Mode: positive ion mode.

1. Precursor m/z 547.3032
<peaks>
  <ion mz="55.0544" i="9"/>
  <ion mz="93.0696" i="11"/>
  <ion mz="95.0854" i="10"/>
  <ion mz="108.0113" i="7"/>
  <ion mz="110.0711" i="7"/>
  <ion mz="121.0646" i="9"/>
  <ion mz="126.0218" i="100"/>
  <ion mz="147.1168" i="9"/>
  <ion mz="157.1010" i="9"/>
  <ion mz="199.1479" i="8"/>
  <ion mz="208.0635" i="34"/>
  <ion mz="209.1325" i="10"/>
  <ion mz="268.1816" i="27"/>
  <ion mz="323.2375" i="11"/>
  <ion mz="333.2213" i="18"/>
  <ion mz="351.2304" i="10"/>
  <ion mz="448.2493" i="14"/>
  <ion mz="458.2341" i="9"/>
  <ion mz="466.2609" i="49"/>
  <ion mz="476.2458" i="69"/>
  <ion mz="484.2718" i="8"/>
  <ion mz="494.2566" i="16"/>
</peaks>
Ion C26H47N2O8S+, likely [M+NH4]+ of C26H43NO8S; structure open. Confidence 0.96. Observed at 280 s.
Fragment ions: 55.0544 C4H7+; 93.0696 C7H9+; 95.0854 C7H11+; 108.0113 C2H6NO2S+; 121.0646 C8H9O+; 126.0218 C2H8NO3S+; 147.1168 C11H15+; 157.1010 C12H13+; 199.1479 C15H19+; 208.0635 C7H14NO4S+; 209.1325 C16H17+; 268.1816 C19H24O+•; 323.2375 C23H31O+; 448.2493 C25H38NO4S+ (CH9NO4 lost); 458.2341 C26H36NO4S+ (H11NO4 lost); 466.2609 C25H40NO5S+ (CH7NO3 lost); 476.2458 C26H38NO5S+ (H9NO3 lost); 484.2718 C25H42NO6S+ (CH5NO2 lost); 494.2566 C26H40NO6S+ (2 H2O + NH3 lost)

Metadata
Organism: Mus musculus
Mass spectrometer: Q Exactive
Extract: 70% methanol
Genotype: Baat knockout
Material: gallbladder
Project: BAAT knockout mouse metabolome
MassIVE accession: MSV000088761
